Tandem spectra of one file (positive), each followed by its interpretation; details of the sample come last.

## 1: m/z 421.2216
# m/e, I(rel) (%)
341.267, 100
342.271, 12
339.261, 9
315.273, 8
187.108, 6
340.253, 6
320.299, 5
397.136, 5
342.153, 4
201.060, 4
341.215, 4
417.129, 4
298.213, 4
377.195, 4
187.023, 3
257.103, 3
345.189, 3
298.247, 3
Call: Likely formula C18H38O7S ([M+Na]+, ion C18H38NaO7S+). Retention 340 s.
Peak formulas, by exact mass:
m/z 341.267 C18H38NaO4+ (SO3 lost)
m/z 341.215 C17H34NaO3S+ (CH4O4 lost)
m/z 201.060 C9H13O3S+
Possible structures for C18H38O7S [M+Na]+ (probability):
2-[2-(2-dodecoxyethoxy)ethoxy]ethyl hydrogen sulfate, CCCCCCCCCCCCOCCOCCOCCOS(=O)(=O)O 46%
other 54%

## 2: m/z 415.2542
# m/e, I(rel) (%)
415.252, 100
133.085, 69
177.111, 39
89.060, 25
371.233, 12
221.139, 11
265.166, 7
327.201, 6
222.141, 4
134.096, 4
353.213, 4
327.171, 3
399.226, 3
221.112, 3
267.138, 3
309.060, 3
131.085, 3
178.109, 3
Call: C18H38O10, [M+H]+: Nonaethylene glycol or an isomer (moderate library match). OCCOCCOCCOCCOCCOCCOCCOCCOCCO. Retention 157 s.
Peak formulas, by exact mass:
m/z 415.252 C18H39O10+ precursor
m/z 327.201 C14H31O8+ (C4H8O2 lost)
m/z 265.166 C12H25O6+
m/z 221.139 C10H21O5+
m/z 177.111 C8H17O4+
m/z 133.085 C6H13O3+
m/z 89.060 C4H9O2+

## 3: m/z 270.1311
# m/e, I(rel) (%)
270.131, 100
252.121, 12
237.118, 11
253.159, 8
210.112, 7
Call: Likely formula C11H21NO5 ([M+Na]+, ion C11H21NNaO5+). This ion alone may not settle the call. Retention 147 s.
Peak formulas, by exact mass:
m/z 270.131 C11H21NNaO5+ precursor
m/z 252.121 C11H19NNaO4+ (H2O lost)
m/z 210.112 C11H16NO3+ (H5NaO2 lost)

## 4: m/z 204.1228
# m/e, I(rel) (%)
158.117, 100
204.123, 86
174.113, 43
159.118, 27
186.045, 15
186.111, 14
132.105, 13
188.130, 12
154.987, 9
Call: Ion formula C9H18NO4+; adduct and structure open. Likely class: Carboxylic acids and derivatives. Retention 161 s.
Peak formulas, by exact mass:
m/z 204.123 C9H18NO4+ precursor
m/z 186.111 C9H16NO3+ (H2O lost)
m/z 174.113 C8H16NO3+ (CH2O lost)
m/z 158.117 C8H16NO2+ (CH2O2 lost)

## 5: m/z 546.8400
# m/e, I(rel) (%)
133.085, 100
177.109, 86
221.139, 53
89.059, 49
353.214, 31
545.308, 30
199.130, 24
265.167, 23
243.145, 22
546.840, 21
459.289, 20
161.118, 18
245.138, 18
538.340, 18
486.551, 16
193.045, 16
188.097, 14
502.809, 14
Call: No confident match or formula. Retention 211 s.

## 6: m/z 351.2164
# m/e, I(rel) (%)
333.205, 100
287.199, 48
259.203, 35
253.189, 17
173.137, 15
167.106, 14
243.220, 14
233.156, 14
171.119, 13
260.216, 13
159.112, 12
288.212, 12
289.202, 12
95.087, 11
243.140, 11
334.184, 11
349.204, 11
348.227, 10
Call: Ion formula C20H31O5+; adduct and structure open. Retention 279 s.
Peak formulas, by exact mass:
m/z 333.205 C20H29O4+ (H2O lost)
m/z 287.199 C19H27O2+ (CH2O2 + H2O lost)
m/z 259.203 C18H27O+ (C2H4O4 lost)
m/z 167.106 C10H15O2+
m/z 95.087 C7H11+

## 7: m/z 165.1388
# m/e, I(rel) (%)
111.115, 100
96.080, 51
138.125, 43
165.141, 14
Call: Likely formula C10H16N2 ([M+H]+, ion C10H17N2+). Retention 261 s.
Peak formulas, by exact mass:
m/z 111.115 C8H15+ (C2H2N2 lost)
m/z 96.080 C6H10N+ (C4H7N lost)
Possible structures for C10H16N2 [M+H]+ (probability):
2,5-diisocyano-2,5-dimethylhexane, [C-]#[N+]C(C)(C)CCC(C)(C)[N+]#[C-] 9%
1,8-diisocyanooctane, [C-]#[N+]CCCCCCCC[N+]#[C-] 4%
other 87%

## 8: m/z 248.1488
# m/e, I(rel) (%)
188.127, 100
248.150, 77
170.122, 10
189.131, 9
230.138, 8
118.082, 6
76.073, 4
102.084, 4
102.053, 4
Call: Likely formula C11H21NO5 ([M+H]+, ion C11H22NO5+). Retention 144 s.
Peak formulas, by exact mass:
m/z 248.150 C11H22NO5+ precursor
m/z 230.138 C11H20NO4+ (H2O lost)
m/z 188.127 C9H18NO3+ (C2H4O2 lost)
Possible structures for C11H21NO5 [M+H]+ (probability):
3-[(2,4-dihydroxy-3,3-dimethylbutanoyl)amino]propyl acetate, CC(=O)OCCCNC(=O)C(O)C(C)(C)CO 16%
CC(=O)OCC(C)(C)C(O)C(=O)NCCCO (in silico) 4%
other 80%

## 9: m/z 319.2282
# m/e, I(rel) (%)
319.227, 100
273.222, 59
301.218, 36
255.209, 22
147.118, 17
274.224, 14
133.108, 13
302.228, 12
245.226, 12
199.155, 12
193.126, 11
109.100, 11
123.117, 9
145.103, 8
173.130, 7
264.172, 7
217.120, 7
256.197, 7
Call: Ion formula C20H31O3+; adduct and structure open. Retention 289 s.
Peak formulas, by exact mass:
m/z 319.227 C20H31O3+ precursor
m/z 301.218 C20H29O2+ (H2O lost)
m/z 273.222 C19H29O+ (CH2O2 lost)
m/z 255.209 C19H27+ (CH2O2 + H2O lost)
m/z 245.226 C18H29+ (C2H2O3 lost)
m/z 217.120 C14H17O2+
m/z 173.130 C13H17+
m/z 147.118 C11H15+
m/z 145.103 C11H13+
m/z 123.117 C9H15+
m/z 109.100 C8H13+
Possible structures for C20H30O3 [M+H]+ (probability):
Isosteviol, CC12CCC3C(CCC4C(C)(C(=O)O)CCCC34C)(CC1=O)C2 18%
other 82%

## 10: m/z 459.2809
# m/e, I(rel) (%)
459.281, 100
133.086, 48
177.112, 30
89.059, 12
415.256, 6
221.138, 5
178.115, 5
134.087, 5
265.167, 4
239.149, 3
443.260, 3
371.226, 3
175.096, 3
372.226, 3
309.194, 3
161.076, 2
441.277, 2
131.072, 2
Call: [M+H]+ of C20H42O11. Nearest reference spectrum decaethylene glycol, OCCOCCOCCOCCOCCOCCOCCOCCOCCOCCO; the fit is partial, so an isomer is as likely. Retention 162 s.
Peak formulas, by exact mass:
m/z 459.281 C20H43O11+ precursor
m/z 415.256 C18H39O10+ (C2H4O lost)
m/z 371.226 C16H35O9+ (C4H8O2 lost)
m/z 265.167 C12H25O6+
m/z 239.149 C10H23O6+
m/z 221.138 C10H21O5+
m/z 177.112 C8H17O4+
m/z 175.096 C8H15O4+
m/z 133.086 C6H13O3+
m/z 131.072 C6H11O3+
m/z 89.059 C4H9O2+

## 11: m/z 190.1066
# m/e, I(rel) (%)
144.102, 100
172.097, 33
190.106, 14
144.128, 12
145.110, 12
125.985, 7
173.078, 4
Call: Ion formula C8H16NO4+; adduct and structure open. Retention 123 s.
Peak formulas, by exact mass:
m/z 190.106 C8H16NO4+ precursor
m/z 172.097 C8H14NO3+ (H2O lost)
m/z 144.102 C7H14NO2+ (CH2O2 lost)

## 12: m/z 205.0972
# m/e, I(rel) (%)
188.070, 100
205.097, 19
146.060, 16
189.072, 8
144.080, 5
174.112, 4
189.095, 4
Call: Ion formula C11H13N2O2+; adduct and structure open. Retention 86 s.
Peak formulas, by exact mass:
m/z 205.097 C11H13N2O2+ precursor
m/z 188.070 C11H10NO2+ (NH3 lost)
m/z 146.060 C9H8NO+ (C2H5NO lost)
m/z 144.080 C10H10N+ (CH3NO2 lost)

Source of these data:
Species: Homo sapiens
Mass spectrometer: maXis
Preparation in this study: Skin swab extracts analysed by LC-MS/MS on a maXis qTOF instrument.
Run details: material: skin swab extract
Data set: skin swabs
